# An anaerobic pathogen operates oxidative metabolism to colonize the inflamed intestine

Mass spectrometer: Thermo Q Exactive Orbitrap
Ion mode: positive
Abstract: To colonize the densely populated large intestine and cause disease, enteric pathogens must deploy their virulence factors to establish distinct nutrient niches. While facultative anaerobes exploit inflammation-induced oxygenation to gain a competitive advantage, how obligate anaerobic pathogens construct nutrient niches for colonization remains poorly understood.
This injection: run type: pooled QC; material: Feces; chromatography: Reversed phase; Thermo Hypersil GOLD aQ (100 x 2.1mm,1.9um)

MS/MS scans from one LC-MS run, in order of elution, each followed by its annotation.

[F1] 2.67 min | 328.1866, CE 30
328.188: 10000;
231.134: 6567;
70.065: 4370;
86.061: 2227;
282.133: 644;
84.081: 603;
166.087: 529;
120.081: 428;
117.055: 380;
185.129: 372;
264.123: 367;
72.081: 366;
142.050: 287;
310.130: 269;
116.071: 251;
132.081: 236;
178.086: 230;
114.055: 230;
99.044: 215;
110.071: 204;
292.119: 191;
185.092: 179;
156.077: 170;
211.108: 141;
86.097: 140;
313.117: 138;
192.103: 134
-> C15H26N3O5+; most likely C15H25N3O5 as [M+H]+. No structure assigned. Estimated probability 0.99.
Ranked candidates for C15H25N3O5 [M+H]+: CC(C)C(NC(=O)C1CC(O)CN1C(=O)C1CCCN1)C(=O)O (in silico): 0.20; something else: 0.80
Fragment ions: 70.065 C4H8N+; 72.081 C4H10N+; 84.081 C5H10N+; 86.061 C4H8NO+; 117.055 C5H9O3+; 120.081 C8H10N+; 142.050 C6H8NO3+; 166.087 C9H12NO2+; 185.129 C9H17N2O2+; 231.134 C10H19N2O4+ loss of C5H7NO; 264.123 C14H18NO4+ loss of CH8N2O; 282.133 C14H20NO5+ loss of CH6N2; 328.188 C15H26N3O5+ (precursor)

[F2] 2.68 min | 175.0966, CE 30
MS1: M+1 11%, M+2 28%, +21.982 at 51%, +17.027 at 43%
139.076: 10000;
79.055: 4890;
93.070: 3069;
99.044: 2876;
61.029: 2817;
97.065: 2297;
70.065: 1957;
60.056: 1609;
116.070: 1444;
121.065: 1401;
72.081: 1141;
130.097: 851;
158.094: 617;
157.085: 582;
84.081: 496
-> Formula only (level 4): C8H14O4, [M+H]+.
Fragment ions: 61.029 C2H5O2+; 79.055 C6H7+ loss of C2H8O4; 93.070 C7H9+ loss of CH6O4; 97.065 C6H9O+ loss of C2H6O3; 99.044 C5H7O2+ loss of C3H8O2; 121.065 C8H9O+ loss of 3 H2O; 139.076 C8H11O2+ loss of 2 H2O

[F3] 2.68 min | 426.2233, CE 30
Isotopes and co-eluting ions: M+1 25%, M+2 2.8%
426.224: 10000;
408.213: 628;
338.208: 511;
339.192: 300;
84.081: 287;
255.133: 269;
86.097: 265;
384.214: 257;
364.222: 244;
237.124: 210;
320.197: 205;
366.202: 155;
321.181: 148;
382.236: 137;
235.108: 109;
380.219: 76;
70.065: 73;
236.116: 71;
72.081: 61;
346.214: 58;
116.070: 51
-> C20H32N3O7+; most likely C20H31N3O7 as [M+H]+. No structure assigned. Estimated probability 0.76.
Fragment ions: 70.065 C4H8N+; 72.081 C4H10N+; 84.081 C5H10N+; 86.097 C5H12N+; 116.070 C5H10NO2+; 235.108 C12H15N2O3+; 236.116 C12H16N2O3+•; 237.124 C12H17N2O3+; 255.133 C12H19N2O4+; 320.197 C17H26N3O3+; 321.181 C17H25N2O4+; 338.208 C17H28N3O4+ loss of C3H4O3; 339.192 C17H27N2O5+ loss of C3H5NO2; 346.214 C19H28N3O3+ loss of CH4O4; 366.202 C18H28N3O5+ loss of C2H4O2; 380.219 C19H30N3O5+ loss of CH2O2; 384.214 C18H30N3O6+ loss of C2H2O; 408.213 C20H30N3O6+ loss of H2O; 426.224 C20H32N3O7+ (precursor)

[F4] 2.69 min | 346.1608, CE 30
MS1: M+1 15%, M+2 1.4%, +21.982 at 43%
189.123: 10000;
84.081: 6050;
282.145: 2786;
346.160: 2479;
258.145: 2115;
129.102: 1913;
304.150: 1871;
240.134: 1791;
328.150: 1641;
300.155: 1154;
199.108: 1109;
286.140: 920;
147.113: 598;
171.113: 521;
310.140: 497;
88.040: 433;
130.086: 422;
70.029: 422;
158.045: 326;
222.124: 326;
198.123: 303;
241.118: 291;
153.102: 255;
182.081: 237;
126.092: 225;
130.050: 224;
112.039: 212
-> Level 3: related to the [M+H]+ ion of N5-Acetyl-N2-gamma-L-glutamyl-L-ornithine, CC(=O)NCCCC(NC(=O)CCC(N)C(=O)O)C(=O)O, with +C2H2O (+42.0106 Da). Formula C14H23N3O7, [M+H]+. The scaffold is a hypothesis.
Fragment ions: 70.029 C3H4NO+; 84.081 C5H10N+; 88.040 C3H6NO2+; 112.039 C5H6NO2+; 126.092 C7H12NO+; 129.102 C6H13N2O+; 130.050 C5H8NO3+; 130.086 C6H12NO2+; 147.113 C6H15N2O2+; 153.102 C8H13N2O+; 158.045 C6H8NO4+; 171.113 C8H15N2O2+; 182.081 C9H12NO3+; 189.123 C8H17N2O3+; 199.108 C9H15N2O3+; 222.124 C11H16N3O2+; 240.134 C11H18N3O3+; 241.118 C11H17N2O4+; 258.145 C11H20N3O4+ loss of C3H4O3; 282.145 C13H20N3O4+ loss of CH2O2 + H2O; 286.140 C12H20N3O5+ loss of C2H4O2; 300.155 C13H22N3O5+ loss of CH2O2; 304.150 C12H22N3O6+ loss of C2H2O; 328.150 C14H22N3O6+ loss of H2O; 346.160 C14H24N3O7+ (precursor)

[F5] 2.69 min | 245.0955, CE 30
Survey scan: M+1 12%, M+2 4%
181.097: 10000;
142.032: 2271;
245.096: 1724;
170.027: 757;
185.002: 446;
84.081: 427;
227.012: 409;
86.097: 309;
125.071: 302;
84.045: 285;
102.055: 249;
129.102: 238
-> The ion is C10H17N2O3S+. Estimated probability 0.93.
Ranked candidates for C10H16N2O3S [M+H]+: Cyclo(L-Pro-OMet), C[S+]([O-])CCC1NC(=O)C2CCCN2C1=O: 0.10; something else: 0.90
Fragment ions: 84.081 C5H10N+; 142.032 C6H8NOS+; 170.027 C7H8NO2S+ loss of C3H9NO; 181.097 C9H13N2O2+ loss of CH4OS; 245.096 C10H17N2O3S+ (precursor)

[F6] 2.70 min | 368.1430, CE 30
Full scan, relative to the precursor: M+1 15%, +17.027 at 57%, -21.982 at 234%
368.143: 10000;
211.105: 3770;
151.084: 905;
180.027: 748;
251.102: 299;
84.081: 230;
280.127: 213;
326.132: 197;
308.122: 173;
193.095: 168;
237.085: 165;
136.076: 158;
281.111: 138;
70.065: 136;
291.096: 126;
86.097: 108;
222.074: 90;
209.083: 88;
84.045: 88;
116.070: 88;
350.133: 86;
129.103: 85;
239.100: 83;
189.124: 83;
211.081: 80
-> C14H23N3NaO7+; most likely C14H23N3O7 as [M+Na]+. No structure assigned. Estimated probability 1.00.
Fragment ions: 84.081 C5H10N+; 136.076 C8H10NO+; 151.084 C6H12N2NaO+; 180.027 C6H7NNaO4+; 193.095 C8H14N2NaO2+; 211.105 C8H16N2NaO3+; 237.085 C9H14N2NaO4+; 251.102 C12H15N2O4+; 280.127 C11H19N3NaO4+ loss of C3H4O3; 308.122 C12H19N3NaO5+ loss of C2H4O2; 326.132 C12H21N3NaO6+ loss of C2H2O; 368.143 C14H23N3NaO7+ (precursor)

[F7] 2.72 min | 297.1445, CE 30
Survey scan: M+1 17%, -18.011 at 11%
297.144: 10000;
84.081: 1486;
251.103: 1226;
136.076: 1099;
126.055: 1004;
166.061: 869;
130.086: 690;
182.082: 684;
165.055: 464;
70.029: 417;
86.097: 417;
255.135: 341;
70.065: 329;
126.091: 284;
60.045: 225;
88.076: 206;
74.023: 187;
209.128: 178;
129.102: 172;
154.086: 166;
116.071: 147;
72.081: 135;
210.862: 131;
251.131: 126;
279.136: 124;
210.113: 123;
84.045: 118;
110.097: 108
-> C14H21N2O5+; most likely C14H20N2O5 as [M+H]+. No structure assigned. Likely class: Carboxylic acids and derivatives. Estimated probability 0.92.
Ranked candidates: CC(=O)NC(CCCCn1cc(O)c(=O)cc1C)C(=O)O as [M+H]+ (in silico): 0.07; CC(=O)NC(CCCC[n+]1cc(O)cc(CO)c1)C(=O)O as [M]+: 0.04; CC(=O)NC(CCCCn1ccc(=O)c(O)c1C)C(=O)O as [M+H]+ (in silico): 0.04; something else: 0.85
Fragment ions: 60.045 C2H6NO+; 70.029 C3H4NO+; 70.065 C4H8N+; 72.081 C4H10N+; 74.023 C2H4NO2+; 84.045 C4H6NO+; 84.081 C5H10N+; 86.097 C5H12N+; 88.076 C4H10NO+; 110.097 C7H12N+; 116.071 C5H10NO2+; 126.055 C6H8NO2+; 126.091 C7H12NO+; 129.102 C6H13N2O+; 130.086 C6H12NO2+; 136.076 C8H10NO+; 154.086 C8H12NO2+; 165.055 C9H9O3+; 182.082 C9H12NO3+; 209.128 C11H17N2O2+ loss of C3H4O3; 210.113 C11H16NO3+ loss of C3H5NO2; 251.103 C12H15N2O4+ loss of C2H6O; 255.135 C12H19N2O4+ loss of C2H2O; 297.144 C14H21N2O5+ (precursor)

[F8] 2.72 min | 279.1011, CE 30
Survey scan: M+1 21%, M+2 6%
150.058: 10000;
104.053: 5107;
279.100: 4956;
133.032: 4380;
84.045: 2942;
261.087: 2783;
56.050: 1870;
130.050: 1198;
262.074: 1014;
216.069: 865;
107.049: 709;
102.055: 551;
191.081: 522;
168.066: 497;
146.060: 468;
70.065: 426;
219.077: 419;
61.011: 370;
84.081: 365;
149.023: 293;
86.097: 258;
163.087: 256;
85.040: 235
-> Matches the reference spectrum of gamma-Glutamylmethionine. Formula C10H18N2O5S, ion [M+H]+, structure CSCCC(NC(=O)CCC(N)C(=O)O)C(=O)O.
Fragment ions: 56.050 C3H6N+; 61.011 C2H5S+; 84.045 C4H6NO+; 102.055 C4H8NO2+ from *CCC(N)C(=O)O; 104.053 C4H10NS+; 130.050 C5H8NO3+ from *C(=O)CCC(N)C(=O)O; 133.032 C5H9O2S+ from *C(CCSC)C(=O)O; 150.058 C5H12NO2S+ from *NC(CCSC)C(=O)O; 168.066 C8H10NO3+; 216.069 C9H14NO3S+ loss of CH5NO2; 262.074 C10H16NO5S+ loss of NH3; 279.100 C10H19N2O5S+ (precursor)

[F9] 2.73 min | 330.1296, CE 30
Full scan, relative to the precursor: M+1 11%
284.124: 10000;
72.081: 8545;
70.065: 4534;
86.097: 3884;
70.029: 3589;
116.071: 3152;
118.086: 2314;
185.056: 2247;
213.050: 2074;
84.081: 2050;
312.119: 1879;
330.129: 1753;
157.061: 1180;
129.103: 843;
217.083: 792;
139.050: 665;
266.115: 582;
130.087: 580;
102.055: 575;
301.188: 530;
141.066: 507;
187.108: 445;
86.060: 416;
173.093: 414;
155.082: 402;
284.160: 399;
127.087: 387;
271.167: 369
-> The ion is C13H20N3O7+. Estimated probability 1.00.
Fragment ions: 70.029 C3H4NO+; 70.065 C4H8N+; 72.081 C4H10N+; 84.081 C5H10N+; 86.060 C4H8NO+; 86.097 C5H12N+; 102.055 C4H8NO2+; 116.071 C5H10NO2+; 118.086 C5H12NO2+; 129.103 C6H13N2O+; 130.087 C6H12NO2+; 139.050 C6H7N2O2+; 141.066 C6H9N2O2+; 155.082 C7H11N2O2+; 157.061 C6H9N2O3+; 173.093 C7H13N2O3+; 185.056 C7H9N2O4+; 187.108 C8H15N2O3+; 213.050 C8H9N2O5+; 217.083 C8H13N2O5+; 284.124 C12H18N3O5+ loss of CH2O2; 312.119 C13H18N3O6+ loss of H2O; 330.129 C13H20N3O7+ (precursor)

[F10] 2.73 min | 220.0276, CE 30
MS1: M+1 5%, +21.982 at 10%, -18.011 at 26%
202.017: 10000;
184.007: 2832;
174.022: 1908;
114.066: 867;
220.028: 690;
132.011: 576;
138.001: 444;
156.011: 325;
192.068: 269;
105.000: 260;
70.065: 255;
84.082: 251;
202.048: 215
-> C7H10NO5S+; most likely C7H9NO5S as [M+H]+. No structure assigned. Estimated probability 0.71.
Ranked candidates for C7H9NO5S [M+H]+: O=C(O)CC1SCC(C(=O)O)NC1=O (in silico): 0.09; O=C(O)C=CC(=O)NC(CS)C(=O)O (in silico): 0.04; something else: 0.87
Fragment ions: 132.011 C4H6NO2S+ loss of C3H4O3; 138.001 C6H4NOS+ loss of CH6O4; 174.022 C6H8NO3S+ loss of CH2O2; 184.007 C7H6NO3S+ loss of 2 H2O; 202.017 C7H8NO4S+ loss of H2O; 220.028 C7H10NO5S+ (precursor)

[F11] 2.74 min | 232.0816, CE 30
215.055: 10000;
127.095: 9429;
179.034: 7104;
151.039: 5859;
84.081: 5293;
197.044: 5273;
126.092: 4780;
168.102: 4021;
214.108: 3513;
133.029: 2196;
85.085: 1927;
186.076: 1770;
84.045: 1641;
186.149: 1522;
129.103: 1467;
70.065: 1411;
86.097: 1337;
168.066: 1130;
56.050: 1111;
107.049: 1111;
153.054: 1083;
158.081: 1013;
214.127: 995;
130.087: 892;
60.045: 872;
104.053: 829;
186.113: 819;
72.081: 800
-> The ion is C9H14NO6+. Estimated probability 0.99.
Fragment ions: 107.049 C7H7O+; 133.029 C8H5O2+ loss of CH9NO4; 151.039 C8H7O3+ loss of CH7NO3; 153.054 C8H9O3+ loss of CH5NO3; 158.081 C7H12NO3+ loss of C2H2O3; 168.066 C8H10NO3+ loss of CH2O2 + H2O; 179.034 C9H7O4+ loss of 2 H2O + NH3; 186.076 C8H12NO4+ loss of CH2O2; 197.044 C9H9O5+ loss of H2O + NH3; 215.055 C9H11O6+ loss of NH3

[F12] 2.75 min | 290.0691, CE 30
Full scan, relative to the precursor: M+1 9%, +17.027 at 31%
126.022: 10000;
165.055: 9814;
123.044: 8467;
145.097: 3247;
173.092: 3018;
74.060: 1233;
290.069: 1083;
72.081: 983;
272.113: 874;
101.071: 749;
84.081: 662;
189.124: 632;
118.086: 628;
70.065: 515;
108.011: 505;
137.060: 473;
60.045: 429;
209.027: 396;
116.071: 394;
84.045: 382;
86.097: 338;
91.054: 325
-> C11H16NO6S+; most likely C11H15NO6S as [M+H]+. No structure assigned. Estimated probability 0.99.
Ranked candidates for C11H15NO6S [M+H]+: O=C(CCc1ccc(O)c(O)c1)NCCS(=O)(=O)O (in silico): 0.20; something else: 0.80
Fragment ions: 60.045 C2H6NO+; 70.065 C4H8N+; 72.081 C4H10N+; 74.060 C3H8NO+; 84.081 C5H10N+; 108.011 C2H6NO2S+; 118.086 C5H12NO2+; 123.044 C7H7O2+; 126.022 C2H8NO3S+; 137.060 C8H9O2+; 165.055 C9H9O3+; 290.069 C11H16NO6S+ (precursor)

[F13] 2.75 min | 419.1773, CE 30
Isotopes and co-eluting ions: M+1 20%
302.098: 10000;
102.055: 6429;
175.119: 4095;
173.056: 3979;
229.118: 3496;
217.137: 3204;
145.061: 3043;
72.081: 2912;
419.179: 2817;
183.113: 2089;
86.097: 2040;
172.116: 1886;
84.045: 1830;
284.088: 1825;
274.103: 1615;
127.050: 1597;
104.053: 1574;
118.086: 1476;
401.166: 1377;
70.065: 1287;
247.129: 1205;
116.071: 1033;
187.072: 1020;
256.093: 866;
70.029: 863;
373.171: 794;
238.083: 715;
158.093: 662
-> C16H27N4O9+; most likely C16H26N4O9 as [M+H]+. No structure assigned. Estimated probability 0.97.
Ranked candidates for C16H26N4O9 [M+H]+: CC(C)C(NC(=O)C(CCC(=O)O)NC(=O)CNC(=O)C(N)CC(=O)O)C(=O)O (in silico): 0.11; CC(C)C(NC(=O)C(CCC(=O)O)NC(=O)C(CC(=O)O)NC(=O)CN)C(=O)O (in silico): 0.03; something else: 0.86
Fragment ions: 70.029 C3H4NO+; 70.065 C4H8N+; 72.081 C4H10N+; 84.045 C4H6NO+; 86.097 C5H12N+; 102.055 C4H8NO2+; 116.071 C5H10NO2+; 118.086 C5H12NO2+; 127.050 C5H7N2O2+; 145.061 C5H9N2O3+; 158.093 C6H12N3O2+; 173.056 C6H9N2O4+; 175.119 C6H15N4O2+; 183.113 C9H15N2O2+; 187.072 C7H11N2O4+; 229.118 C10H17N2O4+; 238.083 C10H12N3O4+; 247.129 C10H19N2O5+; 256.093 C10H14N3O5+; 274.103 C10H16N3O6+; 284.088 C11H14N3O6+; 302.098 C11H16N3O7+; 373.171 C15H25N4O7+ loss of CH2O2; 419.179 C16H27N4O9+ (precursor)

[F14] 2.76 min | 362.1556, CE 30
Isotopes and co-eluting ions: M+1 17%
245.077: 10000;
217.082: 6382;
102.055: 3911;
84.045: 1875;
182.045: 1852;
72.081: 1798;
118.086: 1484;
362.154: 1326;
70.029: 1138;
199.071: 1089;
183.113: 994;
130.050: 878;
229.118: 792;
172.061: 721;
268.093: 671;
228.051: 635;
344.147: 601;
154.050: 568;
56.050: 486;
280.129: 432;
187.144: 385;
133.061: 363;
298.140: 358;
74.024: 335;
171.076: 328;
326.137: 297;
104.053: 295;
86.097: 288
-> C14H24N3O8+; most likely C14H23N3O8 as [M+H]+. No structure assigned. Estimated probability 0.99.
Ranked candidates for C14H23N3O8 [M+H]+: Asp-Glu-Val, CC(C)C(NC(=O)C(CCC(=O)O)NC(=O)C(N)CC(=O)O)C(=O)O: 0.48; something else: 0.52
Fragment ions: 56.050 C3H6N+; 70.029 C3H4NO+; 72.081 C4H10N+; 84.045 C4H6NO+; 102.055 C4H8NO2+; 118.086 C5H12NO2+; 130.050 C5H8NO3+; 154.050 C7H8NO3+; 172.061 C7H10NO4+; 182.045 C8H8NO4+; 183.113 C9H15N2O2+; 199.071 C8H11N2O4+; 217.082 C8H13N2O5+; 228.051 C9H10NO6+; 229.118 C10H17N2O4+; 245.077 C9H13N2O6+; 268.093 C11H14N3O5+ loss of C3H10O3; 280.129 C13H18N3O4+ loss of CH6O4; 344.147 C14H22N3O7+ loss of H2O; 362.154 C14H24N3O8+ (precursor)

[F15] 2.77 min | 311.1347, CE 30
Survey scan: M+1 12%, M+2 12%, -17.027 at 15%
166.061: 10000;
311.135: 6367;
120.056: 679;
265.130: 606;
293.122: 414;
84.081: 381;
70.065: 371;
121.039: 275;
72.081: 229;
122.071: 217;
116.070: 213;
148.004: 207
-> C13H19N4O5+; most likely C13H18N4O5 as [M+H]+. No structure assigned. Likely class: Carboxylic acids and derivatives. Estimated probability 0.87.
Ranked candidates for C13H18N4O5 [M+H]+: CC(C)C(NC(=O)C1Cc2nc[nH]c2C(C(=O)O)N1)C(=O)O (in silico): 0.09; CC(C)C(NC(=O)C1NC(C(=O)O)Cc2[nH]cnc21)C(=O)O (in silico): 0.06; something else: 0.85
Fragment ions: 120.056 C6H6N3+; 166.061 C7H8N3O2+; 265.130 C12H17N4O3+ loss of CH2O2; 311.135 C13H19N4O5+ (precursor)

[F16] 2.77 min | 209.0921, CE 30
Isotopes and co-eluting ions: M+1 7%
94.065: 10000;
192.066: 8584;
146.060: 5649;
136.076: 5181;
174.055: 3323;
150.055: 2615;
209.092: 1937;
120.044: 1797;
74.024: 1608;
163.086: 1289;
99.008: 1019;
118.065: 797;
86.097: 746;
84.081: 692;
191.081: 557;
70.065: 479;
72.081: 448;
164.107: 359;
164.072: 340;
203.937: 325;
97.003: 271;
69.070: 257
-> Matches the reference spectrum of Kynurenine. Formula C10H12N2O3, ion [M+H]+, structure Nc1ccccc1C(=O)CC(N)C(=O)O.
Fragment ions: 74.024 C2H4NO2+; 94.065 C6H8N+ from *c1ccccc1N; 99.008 C4H3O3+; 118.065 C8H8N+ loss of C2H5NO3; 120.044 C7H6NO+ from *C(=O)c1ccccc1N; 136.076 C8H10NO+ from *CC(=O)c1ccccc1N; 146.060 C9H8NO+ loss of CH5NO2; 150.055 C8H8NO2+ loss of C2H5NO; 163.086 C9H11N2O+ loss of CH2O2; 164.072 C9H10NO2+ loss of CH3NO; 174.055 C10H8NO2+ loss of H2O + NH3; 192.066 C10H10NO3+ loss of NH3; 209.092 C10H13N2O3+ (precursor)

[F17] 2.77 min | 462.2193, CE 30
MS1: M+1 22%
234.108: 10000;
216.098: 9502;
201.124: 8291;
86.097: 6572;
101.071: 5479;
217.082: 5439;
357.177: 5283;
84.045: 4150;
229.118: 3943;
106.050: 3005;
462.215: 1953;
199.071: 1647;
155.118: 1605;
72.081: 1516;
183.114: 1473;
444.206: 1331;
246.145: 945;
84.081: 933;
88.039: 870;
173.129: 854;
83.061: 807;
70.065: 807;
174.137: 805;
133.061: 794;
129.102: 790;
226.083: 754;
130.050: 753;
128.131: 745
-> C18H32N5O9+; most likely C18H31N5O9 as [M+H]+. No structure assigned. Estimated probability 1.00.
Fragment ions: 70.065 C4H8N+; 72.081 C4H10N+; 83.061 C4H7N2+; 84.045 C4H6NO+; 84.081 C5H10N+; 86.097 C5H12N+; 88.039 C3H6NO2+; 101.071 C4H9N2O+; 106.050 C3H8NO3+; 129.102 C6H13N2O+; 130.050 C5H8NO3+; 133.061 C4H9N2O3+; 155.118 C8H15N2O+; 173.129 C8H17N2O2+; 183.114 C9H15N2O2+; 199.071 C8H11N2O4+; 201.124 C9H17N2O3+; 216.098 C8H14N3O4+; 217.082 C8H13N2O5+; 226.083 C9H12N3O4+; 229.118 C10H17N2O4+; 234.108 C8H16N3O5+; 246.145 C10H20N3O4+; 357.177 C15H25N4O6+; 462.215 C18H32N5O9+ (precursor)

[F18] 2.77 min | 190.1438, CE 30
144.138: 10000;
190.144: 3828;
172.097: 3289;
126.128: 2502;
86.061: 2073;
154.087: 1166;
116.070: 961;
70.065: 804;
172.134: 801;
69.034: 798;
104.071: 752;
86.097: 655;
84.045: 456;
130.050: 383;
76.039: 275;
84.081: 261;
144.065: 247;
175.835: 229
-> C9H20NO3+; most likely C9H19NO3 as [M+H]+. No structure assigned. Likely class: Carboxylic acids and derivatives. Estimated probability 0.95.
Ranked candidates for C9H19NO3 [M+H]+: 2-(2-hydroxypropylamino)-3-methylpentanoic acid, CCC(C)C(NCC(C)O)C(=O)O: 0.15; 2-(2-hydroxypropylamino)hexanoic acid, CCCCC(NCC(C)O)C(=O)O: 0.13; 2-(2-hydroxypropylamino)-4-methylpentanoic acid, CC(C)CC(NCC(C)O)C(=O)O: 0.04; something else: 0.68
Fragment ions: 69.034 C4H5O+; 70.065 C4H8N+; 84.045 C4H6NO+; 86.061 C4H8NO+; 86.097 C5H12N+; 104.071 C4H10NO2+ loss of C5H10O; 116.070 C5H10NO2+ loss of C4H10O; 126.128 C8H16N+ loss of CH2O2 + H2O; 144.138 C8H18NO+ loss of CH2O2; 172.134 C9H18NO2+ loss of H2O; 190.144 C9H20NO3+ (precursor)

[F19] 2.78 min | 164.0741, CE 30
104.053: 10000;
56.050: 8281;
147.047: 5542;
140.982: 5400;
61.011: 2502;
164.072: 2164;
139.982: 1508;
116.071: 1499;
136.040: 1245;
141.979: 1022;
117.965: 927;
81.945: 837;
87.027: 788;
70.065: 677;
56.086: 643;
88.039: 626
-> C6H13NO2S, [M+H]+: Methionine methyl ester or an isomer (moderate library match). S(C)CCC(N)C(=O)OC.
Fragment ions: 56.050 C3H6N+; 61.011 C2H5S+; 87.027 C4H7S+ loss of C2H7NO2; 88.039 C3H6NO2+ loss of C3H8S; 104.053 C4H10NS+ loss of C2H4O2; 116.071 C5H10NO2+ loss of CH4S; 147.047 C6H11O2S+ loss of NH3; 164.072 C6H14NO2S+ (precursor)

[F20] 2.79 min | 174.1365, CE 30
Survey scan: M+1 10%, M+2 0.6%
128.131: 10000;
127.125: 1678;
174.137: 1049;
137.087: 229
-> No confident match or formula.

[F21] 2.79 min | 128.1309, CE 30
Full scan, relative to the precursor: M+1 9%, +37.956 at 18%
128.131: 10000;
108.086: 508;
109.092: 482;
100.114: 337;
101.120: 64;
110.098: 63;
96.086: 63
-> No confident match or formula.

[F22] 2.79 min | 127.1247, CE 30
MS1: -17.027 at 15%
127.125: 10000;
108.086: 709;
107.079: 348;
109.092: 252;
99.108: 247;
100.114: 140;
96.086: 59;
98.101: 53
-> Unknown.
